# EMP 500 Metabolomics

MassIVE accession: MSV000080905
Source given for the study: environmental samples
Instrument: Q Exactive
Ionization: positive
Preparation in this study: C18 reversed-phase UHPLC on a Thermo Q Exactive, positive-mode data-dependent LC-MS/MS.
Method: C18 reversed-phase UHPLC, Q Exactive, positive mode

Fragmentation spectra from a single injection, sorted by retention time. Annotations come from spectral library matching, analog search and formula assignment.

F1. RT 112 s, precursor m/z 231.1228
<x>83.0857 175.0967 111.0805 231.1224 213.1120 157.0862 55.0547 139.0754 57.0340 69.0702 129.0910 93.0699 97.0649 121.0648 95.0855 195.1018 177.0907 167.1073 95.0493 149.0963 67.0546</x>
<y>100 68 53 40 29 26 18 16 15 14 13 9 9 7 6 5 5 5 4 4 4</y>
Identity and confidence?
Ion C11H19O5+, likely [M+H]+ of C11H18O5; structure open. (p = 0.88).
Assigned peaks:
  m/z 55.0547 C4H7+
  m/z 57.0340 C3H5O+
  m/z 67.0546 C5H7+
  m/z 69.0702 C5H9+
  m/z 83.0857 C6H11+
  m/z 93.0699 C7H9+
  m/z 95.0493 C6H7O+
  m/z 95.0855 C7H11+
  m/z 97.0649 C6H9O+
  m/z 111.0805 C7H11O+
  m/z 121.0648 C8H9O+
  m/z 129.0910 C7H13O2+
  m/z 139.0754 C8H11O2+ (C3H8O3 lost)
  m/z 149.0963 C10H13O+ (CH6O4 lost)
  m/z 157.0862 C8H13O3+ (C3H6O2 lost)
  m/z 167.1073 C10H15O2+ (CH2O2 + H2O lost)
  m/z 175.0967 C8H15O4+ (C3H4O lost)
  m/z 177.0907 C11H13O2+ (3 H2O lost)
  m/z 195.1018 C11H15O3+ (2 H2O lost)
  m/z 213.1120 C11H17O4+ (H2O lost)
  m/z 231.1224 precursor
Possible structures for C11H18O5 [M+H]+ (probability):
  8-(oxiran-2-ylmethoxy)-8-oxooctanoic acid, O=C(O)CCCCCCC(=O)OCC1CO1, p=28%
  not listed, p=72%

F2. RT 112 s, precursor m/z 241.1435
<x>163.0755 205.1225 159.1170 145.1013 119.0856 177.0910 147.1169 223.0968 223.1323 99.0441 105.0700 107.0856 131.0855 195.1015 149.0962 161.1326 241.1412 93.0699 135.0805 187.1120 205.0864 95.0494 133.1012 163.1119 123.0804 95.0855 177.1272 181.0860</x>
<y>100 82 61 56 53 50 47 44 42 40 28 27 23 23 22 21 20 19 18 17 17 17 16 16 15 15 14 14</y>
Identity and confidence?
Ion C13H21O4+, likely [M+H]+ of C13H20O4; structure open. (p = 0.91).
Assigned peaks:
  m/z 93.0699 C7H9+
  m/z 95.0494 C6H7O+
  m/z 95.0855 C7H11+
  m/z 99.0441 C5H7O2+
  m/z 105.0700 C8H9+
  m/z 107.0856 C8H11+
  m/z 119.0856 C9H11+
  m/z 123.0804 C8H11O+
  m/z 135.0805 C9H11O+
  m/z 149.0962 C10H13O+ (C3H8O3 lost)
  m/z 161.1326 C12H17+ (CH4O4 lost)
  m/z 163.0755 C10H11O2+ (C3H10O2 lost)
  m/z 163.1119 C11H15O+ (C2H6O3 lost)
  m/z 177.0910 C11H13O2+ (C2H8O2 lost)
  m/z 177.1272 C12H17O+ (CH2O2 + H2O lost)
  m/z 181.0860 C10H13O3+ (C3H8O lost)
  m/z 187.1120 C13H15O+ (3 H2O lost)
  m/z 195.1015 C11H15O3+ (C2H6O lost)
  m/z 205.1225 C13H17O2+ (2 H2O lost)
  m/z 223.1323 C13H19O3+ (H2O lost)
  m/z 241.1412 precursor

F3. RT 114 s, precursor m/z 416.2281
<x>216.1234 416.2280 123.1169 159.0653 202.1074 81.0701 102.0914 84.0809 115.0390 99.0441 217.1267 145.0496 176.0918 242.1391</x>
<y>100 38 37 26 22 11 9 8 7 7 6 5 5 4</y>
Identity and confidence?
Ion C20H34NO8+, likely [M+H]+ of C20H33NO8; structure open. (p = 0.96).
Assigned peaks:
  m/z 81.0701 C6H9+
  m/z 84.0809 C5H10N+
  m/z 99.0441 C5H7O2+
  m/z 102.0914 C5H12NO+
  m/z 115.0390 C5H7O3+
  m/z 145.0496 C6H9O4+
  m/z 159.0653 C7H11O4+
  m/z 176.0918 C7H14NO4+
  m/z 202.1074 C9H16NO4+
  m/z 216.1234 C10H18NO4+
  m/z 242.1391 C12H20NO4+
  m/z 416.2280 precursor

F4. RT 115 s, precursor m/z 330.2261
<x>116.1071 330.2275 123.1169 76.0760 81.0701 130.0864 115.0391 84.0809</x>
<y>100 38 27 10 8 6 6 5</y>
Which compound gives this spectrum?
Ion C17H32NO5+, likely [M+H]+ of C17H31NO5; structure open. (p = 0.96).
Assigned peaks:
  m/z 76.0760 C3H10NO+
  m/z 81.0701 C6H9+
  m/z 84.0809 C5H10N+
  m/z 115.0391 C5H7O3+
  m/z 116.1071 C6H14NO+
  m/z 130.0864 C6H12NO2+
  m/z 330.2275 precursor
Possible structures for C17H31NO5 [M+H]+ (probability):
  COCCN1C(C)(C)CC(OC(=O)CCCC(=O)O)CC1(C)C (in silico), p=9%
  COCCN1C(C)(C)CC(OC(=O)CCC(=O)OC)CC1(C)C (in silico), p=6%
  not listed, p=85%

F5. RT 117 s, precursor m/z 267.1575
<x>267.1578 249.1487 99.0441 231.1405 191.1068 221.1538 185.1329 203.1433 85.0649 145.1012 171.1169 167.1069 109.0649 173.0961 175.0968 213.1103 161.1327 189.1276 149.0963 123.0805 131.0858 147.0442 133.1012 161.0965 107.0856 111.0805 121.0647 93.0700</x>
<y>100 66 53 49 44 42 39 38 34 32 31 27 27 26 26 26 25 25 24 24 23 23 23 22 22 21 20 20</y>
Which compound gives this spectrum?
Composition C15H23O4+; not identified further. (p = 1.00).
Assigned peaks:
  m/z 85.0649 C5H9O+
  m/z 93.0700 C7H9+
  m/z 99.0441 C5H7O2+
  m/z 107.0856 C8H11+
  m/z 109.0649 C7H9O+
  m/z 111.0805 C7H11O+
  m/z 121.0647 C8H9O+
  m/z 123.0805 C8H11O+
  m/z 149.0963 C10H13O+
  m/z 161.0965 C11H13O+
  m/z 161.1327 C12H17+
  m/z 167.1069 C10H15O2+
  m/z 171.1169 C13H15+ (C2H8O4 lost)
  m/z 173.0961 C12H13O+ (C3H10O3 lost)
  m/z 175.0968 C8H15O4+ (C7H8 lost)
  m/z 185.1329 C14H17+ (CH6O4 lost)
  m/z 189.1276 C13H17O+ (C2H6O3 lost)
  m/z 191.1068 C12H15O2+ (C3H8O2 lost)
  m/z 203.1433 C14H19O+ (CH2O2 + H2O lost)
  m/z 221.1538 C14H21O2+ (CH2O2 lost)
  m/z 249.1487 C15H21O3+ (H2O lost)
  m/z 267.1578 precursor
Possible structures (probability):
  Dihydroartemisinin, CC1CCC2C(C)C(O)OC3OC4(C)CCC1C32OO4 as [M+H-H2O]+, p=5%
  CC1=COC2OC3(C)CCC4C(C)CCC1C24OO3 as [M+H]+, p=5%
  not listed, p=90%

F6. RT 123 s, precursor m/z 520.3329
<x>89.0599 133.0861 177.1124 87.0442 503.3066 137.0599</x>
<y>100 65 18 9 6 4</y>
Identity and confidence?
[M+NH4]+ of undecaethylene glycol (C22H46O12); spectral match. OCCOCCOCCOCCOCCOCCOCCOCCOCCOCCOCCO.
Assigned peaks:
  m/z 87.0442 C4H7O2+
  m/z 89.0599 C4H9O2+ (*CCOCCO)
  m/z 177.1124 C8H17O4+ (*CCOCCOCCOCCO)
  m/z 503.3066 C22H47O12+ (NH3 lost)

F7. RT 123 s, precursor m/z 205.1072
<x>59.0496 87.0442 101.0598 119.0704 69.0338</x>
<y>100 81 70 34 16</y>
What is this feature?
Ion C9H17O5+, likely [M+H]+ of C9H16O5; structure open. (p = 0.98).
Assigned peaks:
  m/z 59.0496 C3H7O+
  m/z 69.0338 C4H5O+
  m/z 87.0442 C4H7O2+
  m/z 101.0598 C5H9O2+
  m/z 119.0704 C5H11O3+ (C4H6O2 lost)
Possible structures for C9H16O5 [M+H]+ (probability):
  [(2R)-4-methoxy-4-oxobutan-2-yl] (3R)-3-hydroxybutanoate, COC(=O)CC(C)OC(=O)CC(C)O (in silico), p=11%
  not listed, p=89%

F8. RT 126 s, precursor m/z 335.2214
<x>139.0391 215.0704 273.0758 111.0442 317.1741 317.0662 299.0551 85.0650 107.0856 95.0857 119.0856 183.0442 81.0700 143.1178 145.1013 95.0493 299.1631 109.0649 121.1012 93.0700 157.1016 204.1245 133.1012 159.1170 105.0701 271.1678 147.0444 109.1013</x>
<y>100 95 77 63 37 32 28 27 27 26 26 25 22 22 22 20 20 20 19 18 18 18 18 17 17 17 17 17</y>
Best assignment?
Composition C20H31O4+; not identified further. (p = 0.99).
Assigned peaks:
  m/z 81.0700 C6H9+
  m/z 85.0650 C5H9O+
  m/z 93.0700 C7H9+
  m/z 95.0493 C6H7O+
  m/z 95.0857 C7H11+
  m/z 105.0701 C8H9+
  m/z 107.0856 C8H11+
  m/z 109.0649 C7H9O+
  m/z 109.1013 C8H13+
  m/z 111.0442 C6H7O2+
  m/z 119.0856 C9H11+
  m/z 139.0391 C7H7O3+
  m/z 147.0444 C9H7O2+
  m/z 157.1016 C12H13+

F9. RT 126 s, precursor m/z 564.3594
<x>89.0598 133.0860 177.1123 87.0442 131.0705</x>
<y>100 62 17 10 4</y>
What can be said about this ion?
[M+NH4]+, C24H50O13, C(COCCOCCOCCOCCOCCOCCOCCO)OCCOCCOCCOCCO, dodecaethylene glycol [level 2] Regioisomers cannot be ruled out by MS2.
Assigned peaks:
  m/z 87.0442 C4H7O2+
  m/z 89.0598 C4H9O2+ (*CCOCCO)
  m/z 131.0705 C6H11O3+
  m/z 177.1123 C8H17O4+ (*CCOCCOCCOCCO)

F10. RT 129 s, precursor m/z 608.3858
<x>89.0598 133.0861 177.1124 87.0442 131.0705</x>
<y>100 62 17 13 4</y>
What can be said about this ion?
[M+NH4]+ of C26H54O14. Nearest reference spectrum HO-PEG13-OH, OCCOCCOCCOCCOCCOCCOCCOCCOCCOCCOCCOCCOCCO; the fit is partial, so an isomer is as likely.
Assigned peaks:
  m/z 87.0442 C4H7O2+
  m/z 89.0598 C4H9O2+
  m/z 177.1124 C8H17O4+

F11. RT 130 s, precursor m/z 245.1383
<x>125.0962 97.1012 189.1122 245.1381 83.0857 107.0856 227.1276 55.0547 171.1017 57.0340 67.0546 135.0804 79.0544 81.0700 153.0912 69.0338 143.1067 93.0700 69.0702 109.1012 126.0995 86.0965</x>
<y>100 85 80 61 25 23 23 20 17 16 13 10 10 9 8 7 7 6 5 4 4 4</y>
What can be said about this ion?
Composition C12H21O5+; not identified further. (p = 1.00).
Assigned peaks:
  m/z 55.0547 C4H7+
  m/z 57.0340 C3H5O+
  m/z 67.0546 C5H7+
  m/z 69.0338 C4H5O+
  m/z 69.0702 C5H9+
  m/z 79.0544 C6H7+
  m/z 81.0700 C6H9+
  m/z 83.0857 C6H11+
  m/z 93.0700 C7H9+
  m/z 97.1012 C7H13+
  m/z 107.0856 C8H11+
  m/z 109.1012 C8H13+
  m/z 125.0962 C8H13O+
  m/z 135.0804 C9H11O+
  m/z 143.1067 C8H15O2+
  m/z 153.0912 C9H13O2+ (C3H8O3 lost)
  m/z 171.1017 C9H15O3+ (C3H6O2 lost)
  m/z 189.1122 C9H17O4+ (C3H4O lost)
  m/z 227.1276 C12H19O4+ (H2O lost)
  m/z 245.1381 precursor

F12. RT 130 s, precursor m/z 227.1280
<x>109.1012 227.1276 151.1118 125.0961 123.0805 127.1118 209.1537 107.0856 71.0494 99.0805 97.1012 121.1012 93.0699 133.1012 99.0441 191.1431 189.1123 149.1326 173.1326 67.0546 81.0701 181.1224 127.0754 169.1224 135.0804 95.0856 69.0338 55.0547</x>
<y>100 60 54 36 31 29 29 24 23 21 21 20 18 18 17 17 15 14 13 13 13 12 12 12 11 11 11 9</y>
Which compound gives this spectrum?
Composition C12H19O4+; not identified further. (p = 1.00) May be an in-source fragment of F11.
Assigned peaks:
  m/z 55.0547 C4H7+
  m/z 67.0546 C5H7+
  m/z 69.0338 C4H5O+
  m/z 71.0494 C4H7O+
  m/z 81.0701 C6H9+
  m/z 93.0699 C7H9+
  m/z 95.0856 C7H11+
  m/z 97.1012 C7H13+
  m/z 99.0441 C5H7O2+
  m/z 99.0805 C6H11O+
  m/z 107.0856 C8H11+
  m/z 109.1012 C8H13+
  m/z 123.0805 C8H11O+
  m/z 125.0961 C8H13O+
  m/z 127.0754 C7H11O2+
  m/z 127.1118 C8H15O+
  m/z 135.0804 C9H11O+ (C3H8O3 lost)
  m/z 149.1326 C11H17+ (CH2O4 lost)
  m/z 151.1118 C10H15O+ (C2H4O3 lost)
  m/z 169.1224 C10H17O2+ (C2H2O2 lost)
  m/z 181.1224 C11H17O2+ (CH2O2 lost)
  m/z 189.1123 C9H17O4+ (C3H2 lost)
  m/z 227.1276 precursor

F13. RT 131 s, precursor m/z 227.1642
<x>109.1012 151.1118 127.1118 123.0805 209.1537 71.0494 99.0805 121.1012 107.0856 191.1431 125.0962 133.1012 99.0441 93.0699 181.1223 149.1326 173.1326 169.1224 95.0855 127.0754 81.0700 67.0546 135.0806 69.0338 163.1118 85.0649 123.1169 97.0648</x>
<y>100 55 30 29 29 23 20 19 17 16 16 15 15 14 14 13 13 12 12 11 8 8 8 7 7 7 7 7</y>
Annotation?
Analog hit: 7-methylidene-10-oxo-4-propan-2-ylundec-5-enoic acid | C=C(C=CC(CCC(=O)O)C(C)C)CCC(C)=O | [M+H]+ | delta -26.0157 | -C2H2. Likely C13H22O3, observed as [M+H]+. The formula is firmer than the structure.
Assigned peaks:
  m/z 67.0546 C5H7+
  m/z 71.0494 C4H7O+
  m/z 81.0700 C6H9+
  m/z 85.0649 C5H9O+
  m/z 93.0699 C7H9+
  m/z 95.0855 C7H11+
  m/z 97.0648 C6H9O+
  m/z 99.0441 C5H7O2+
  m/z 107.0856 C8H11+
  m/z 109.1012 C8H13+
  m/z 123.0805 C8H11O+
  m/z 127.0754 C7H11O2+
  m/z 127.1118 C8H15O+
  m/z 149.1326 C11H17+ (C2H6O3 lost)
  m/z 151.1118 C10H15O+ (C3H8O2 lost)
  m/z 163.1118 C11H15O+ (C2H8O2 lost)
  m/z 169.1224 C10H17O2+ (C3H6O lost)
  m/z 191.1431 C13H19O+ (2 H2O lost)
  m/z 209.1537 C13H21O2+ (H2O lost)

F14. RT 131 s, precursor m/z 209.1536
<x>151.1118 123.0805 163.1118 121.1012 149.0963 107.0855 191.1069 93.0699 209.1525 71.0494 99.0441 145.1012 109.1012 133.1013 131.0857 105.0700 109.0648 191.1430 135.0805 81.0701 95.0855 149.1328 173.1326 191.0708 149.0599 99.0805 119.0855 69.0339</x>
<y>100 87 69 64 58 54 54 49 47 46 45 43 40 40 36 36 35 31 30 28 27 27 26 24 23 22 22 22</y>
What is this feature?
Composition C13H21O2+; not identified further. (p = 1.00) Possibly an in-source product of F13.
Assigned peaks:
  m/z 69.0339 C4H5O+
  m/z 71.0494 C4H7O+
  m/z 81.0701 C6H9+
  m/z 93.0699 C7H9+
  m/z 95.0855 C7H11+
  m/z 99.0441 C5H7O2+
  m/z 99.0805 C6H11O+
  m/z 105.0700 C8H9+
  m/z 107.0855 C8H11+
  m/z 109.0648 C7H9O+
  m/z 109.1012 C8H13+
  m/z 119.0855 C9H11+ (C4H10O2 lost)
  m/z 123.0805 C8H11O+ (C5H10O lost)
  m/z 135.0805 C9H11O+ (C4H10O lost)
  m/z 149.0963 C10H13O+ (C3H8O lost)
  m/z 149.1328 C11H17+ (C2H4O2 lost)
  m/z 151.1118 C10H15O+ (C3H6O lost)
  m/z 163.1118 C11H15O+ (C2H6O lost)
  m/z 191.1430 C13H19O+ (H2O lost)
  m/z 209.1525 precursor

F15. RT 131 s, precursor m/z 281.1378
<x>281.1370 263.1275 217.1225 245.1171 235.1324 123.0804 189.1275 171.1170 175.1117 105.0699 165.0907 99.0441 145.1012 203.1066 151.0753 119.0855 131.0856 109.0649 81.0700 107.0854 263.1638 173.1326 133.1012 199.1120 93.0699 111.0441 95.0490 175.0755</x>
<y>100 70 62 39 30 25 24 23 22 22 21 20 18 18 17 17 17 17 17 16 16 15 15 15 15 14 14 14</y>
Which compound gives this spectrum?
Composition C15H21O5+; not identified further. (p = 1.00).
Assigned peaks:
  m/z 81.0700 C6H9+
  m/z 93.0699 C7H9+
  m/z 95.0490 C6H7O+
  m/z 99.0441 C5H7O2+
  m/z 105.0699 C8H9+
  m/z 107.0854 C8H11+
  m/z 109.0649 C7H9O+
  m/z 111.0441 C6H7O2+
  m/z 119.0855 C9H11+
  m/z 123.0804 C8H11O+
  m/z 151.0753 C9H11O2+
  m/z 165.0907 C10H13O2+
  m/z 171.1170 C13H15+
  m/z 175.0755 C11H11O2+
  m/z 175.1117 C12H15O+
  m/z 189.1275 C13H17O+ (C2H4O4 lost)
  m/z 199.1120 C14H15O+ (CH6O4 lost)
  m/z 203.1066 C13H15O2+ (C2H6O3 lost)
  m/z 217.1225 C14H17O2+ (CH2O2 + H2O lost)
  m/z 235.1324 C14H19O3+ (CH2O2 lost)
  m/z 245.1171 C15H17O3+ (2 H2O lost)
  m/z 263.1275 C15H19O4+ (H2O lost)
  m/z 281.1370 precursor

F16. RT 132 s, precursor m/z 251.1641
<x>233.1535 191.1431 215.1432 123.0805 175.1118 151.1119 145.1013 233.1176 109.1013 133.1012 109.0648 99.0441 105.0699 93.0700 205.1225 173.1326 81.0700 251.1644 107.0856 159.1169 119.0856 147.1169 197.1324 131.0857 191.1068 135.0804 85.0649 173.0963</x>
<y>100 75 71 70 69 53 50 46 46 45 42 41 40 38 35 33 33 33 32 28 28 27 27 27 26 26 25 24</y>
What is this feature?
Ion C15H23O3+, likely [M+H]+ of C15H22O3; structure open. (p = 0.77).
Assigned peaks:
  m/z 81.0700 C6H9+
  m/z 85.0649 C5H9O+
  m/z 93.0700 C7H9+
  m/z 99.0441 C5H7O2+
  m/z 105.0699 C8H9+
  m/z 107.0856 C8H11+
  m/z 109.0648 C7H9O+
  m/z 109.1013 C8H13+
  m/z 119.0856 C9H11+
  m/z 123.0805 C8H11O+
  m/z 135.0804 C9H11O+
  m/z 151.1119 C10H15O+
  m/z 173.0963 C12H13O+ (C3H10O2 lost)
  m/z 175.1118 C12H15O+ (C3H8O2 lost)
  m/z 191.1068 C12H15O2+ (C3H8O lost)
  m/z 191.1431 C13H19O+ (C2H4O2 lost)
  m/z 197.1324 C15H17+ (3 H2O lost)
  m/z 205.1225 C13H17O2+ (C2H6O lost)
  m/z 215.1432 C15H19O+ (2 H2O lost)
  m/z 233.1535 C15H21O2+ (H2O lost)
  m/z 251.1644 precursor

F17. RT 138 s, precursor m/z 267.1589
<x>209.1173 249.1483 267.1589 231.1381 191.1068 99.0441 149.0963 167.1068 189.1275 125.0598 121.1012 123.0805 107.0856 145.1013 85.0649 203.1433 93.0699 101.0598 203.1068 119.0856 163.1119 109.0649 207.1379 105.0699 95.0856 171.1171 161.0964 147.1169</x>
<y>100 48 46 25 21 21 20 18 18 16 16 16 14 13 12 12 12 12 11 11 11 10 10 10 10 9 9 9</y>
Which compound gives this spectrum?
Composition C15H23O4+; not identified further. (p = 1.00).
Assigned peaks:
  m/z 85.0649 C5H9O+
  m/z 93.0699 C7H9+
  m/z 95.0856 C7H11+
  m/z 99.0441 C5H7O2+
  m/z 101.0598 C5H9O2+
  m/z 105.0699 C8H9+
  m/z 107.0856 C8H11+
  m/z 109.0649 C7H9O+
  m/z 119.0856 C9H11+
  m/z 123.0805 C8H11O+
  m/z 125.0598 C7H9O2+
  m/z 149.0963 C10H13O+
  m/z 161.0964 C11H13O+
  m/z 163.1119 C11H15O+
  m/z 167.1068 C10H15O2+
  m/z 171.1171 C13H15+ (C2H8O4 lost)
  m/z 189.1275 C13H17O+ (C2H6O3 lost)
  m/z 191.1068 C12H15O2+ (C3H8O2 lost)
  m/z 203.1068 C13H15O2+ (C2H8O2 lost)
  m/z 203.1433 C14H19O+ (CH2O2 + H2O lost)
  m/z 207.1379 C13H19O2+ (C2H4O2 lost)
  m/z 209.1173 C12H17O3+ (C3H6O lost)
  m/z 231.1381 C15H19O2+ (2 H2O lost)
  m/z 249.1483 C15H21O3+ (H2O lost)
  m/z 267.1589 precursor

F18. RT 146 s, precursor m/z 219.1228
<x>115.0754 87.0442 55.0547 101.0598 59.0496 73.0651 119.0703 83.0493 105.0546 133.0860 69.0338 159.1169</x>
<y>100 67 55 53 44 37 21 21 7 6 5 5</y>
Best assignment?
Ion C10H19O5+, likely [M+H]+ of C10H18O5; structure open. (p = 0.98).
Assigned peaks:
  m/z 55.0547 C4H7+
  m/z 59.0496 C3H7O+
  m/z 69.0338 C4H5O+
  m/z 73.0651 C4H9O+
  m/z 83.0493 C5H7O+
  m/z 87.0442 C4H7O2+
  m/z 101.0598 C5H9O2+
  m/z 105.0546 C4H9O3+
  m/z 115.0754 C6H11O2+
  m/z 119.0703 C5H11O3+
Possible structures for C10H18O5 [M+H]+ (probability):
  3-(3-hydroxypentanoyloxy)pentanoic acid, CCC(O)CC(=O)OC(CC)CC(=O)O, p=8%
  methyl 3-(3-hydroxybutanoyloxy)pentanoate, CCC(CC(=O)OC)OC(=O)CC(C)O, p=7%
  3-(3-hydroxyhexanoyloxy)butanoic acid, CCCC(O)CC(=O)OC(C)CC(=O)O, p=6%
  not listed, p=79%

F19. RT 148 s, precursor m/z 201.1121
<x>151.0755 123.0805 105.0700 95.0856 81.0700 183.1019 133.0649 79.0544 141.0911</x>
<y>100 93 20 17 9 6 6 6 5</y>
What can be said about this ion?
Composition C10H17O4+; not identified further. (p = 1.00).
Assigned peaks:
  m/z 79.0544 C6H7+
  m/z 81.0700 C6H9+
  m/z 95.0856 C7H11+
  m/z 105.0700 C8H9+ (C2H8O4 lost)
  m/z 123.0805 C8H11O+ (C2H6O3 lost)
  m/z 133.0649 C9H9O+ (CH8O3 lost)
  m/z 141.0911 C8H13O2+ (C2H4O2 lost)
  m/z 151.0755 C9H11O2+ (CH6O2 lost)
  m/z 183.1019 C10H15O3+ (H2O lost)

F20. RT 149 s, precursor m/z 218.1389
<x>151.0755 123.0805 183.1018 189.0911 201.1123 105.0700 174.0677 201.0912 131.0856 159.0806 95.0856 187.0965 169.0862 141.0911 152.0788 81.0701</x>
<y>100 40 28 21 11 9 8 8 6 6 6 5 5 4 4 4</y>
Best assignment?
Ion C10H20NO4+, likely [M+NH4]+ of C10H16O4; structure open. (p = 0.98).
Assigned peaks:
  m/z 81.0701 C6H9+
  m/z 95.0856 C7H11+
  m/z 105.0700 C8H9+
  m/z 123.0805 C8H11O+ (C2H9NO3 lost)
  m/z 141.0911 C8H13O2+ (C2H7NO2 lost)
  m/z 151.0755 C9H11O2+ (CH9NO2 lost)
  m/z 169.0862 C9H13O3+ (CH7NO lost)
  m/z 183.1018 C10H15O3+ (H2O + NH3 lost)
  m/z 187.0965 C9H15O4+ (CH5N lost)
  m/z 201.1123 C10H17O4+ (NH3 lost)
Possible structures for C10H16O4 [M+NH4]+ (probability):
  methyl 5-(5-oxooxolan-2-yl)pentanoate, COC(=O)CCCCC1CCC(=O)O1, p=10%
  not listed, p=90%

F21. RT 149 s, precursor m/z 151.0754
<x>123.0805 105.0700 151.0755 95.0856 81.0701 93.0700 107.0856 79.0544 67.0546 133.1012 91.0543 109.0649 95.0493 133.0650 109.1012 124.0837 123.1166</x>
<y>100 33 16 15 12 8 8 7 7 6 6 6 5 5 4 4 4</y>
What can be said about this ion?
Composition C9H11O2+; not identified further. (p = 1.00) May be an in-source fragment of F19.
Assigned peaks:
  m/z 67.0546 C5H7+ (C4H4O2 lost)
  m/z 79.0544 C6H7+ (C3H4O2 lost)
  m/z 81.0701 C6H9+ (C3H2O2 lost)
  m/z 91.0543 C7H7+ (C2H4O2 lost)
  m/z 93.0700 C7H9+ (C2H2O2 lost)
  m/z 95.0493 C6H7O+ (C3H4O lost)
  m/z 95.0856 C7H11+ (C2O2 lost)
  m/z 105.0700 C8H9+ (CH2O2 lost)
  m/z 107.0856 C8H11+ (CO2 lost)
  m/z 109.0649 C7H9O+ (C2H2O lost)
  m/z 123.0805 C8H11O+ (CO lost)
  m/z 133.0650 C9H9O+ (H2O lost)
  m/z 151.0755 precursor

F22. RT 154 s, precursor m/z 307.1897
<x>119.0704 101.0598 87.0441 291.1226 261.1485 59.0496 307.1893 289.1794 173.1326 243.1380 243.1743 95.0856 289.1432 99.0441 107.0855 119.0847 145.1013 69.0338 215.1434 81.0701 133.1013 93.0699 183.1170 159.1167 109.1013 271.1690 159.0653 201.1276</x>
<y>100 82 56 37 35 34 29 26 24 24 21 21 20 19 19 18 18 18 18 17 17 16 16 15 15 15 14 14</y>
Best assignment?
Composition C18H27O4+; not identified further. (p = 0.97).
Assigned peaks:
  m/z 59.0496 C3H7O+
  m/z 69.0338 C4H5O+
  m/z 81.0701 C6H9+
  m/z 87.0441 C4H7O2+
  m/z 93.0699 C7H9+
  m/z 95.0856 C7H11+
  m/z 99.0441 C5H7O2+
  m/z 101.0598 C5H9O2+
  m/z 107.0855 C8H11+
  m/z 109.1013 C8H13+
  m/z 119.0704 C5H11O3+
  m/z 119.0847 C9H11+
  m/z 159.0653 C7H11O4+
  m/z 201.1276 C14H17O+
  m/z 215.1434 C15H19O+ (C3H8O3 lost)
  m/z 243.1380 C16H19O2+ (C2H8O2 lost)
  m/z 243.1743 C17H23O+ (CH2O2 + H2O lost)
  m/z 261.1485 C16H21O3+ (C2H6O lost)
  m/z 271.1690 C18H23O2+ (2 H2O lost)
  m/z 289.1794 C18H25O3+ (H2O lost)
  m/z 307.1893 precursor
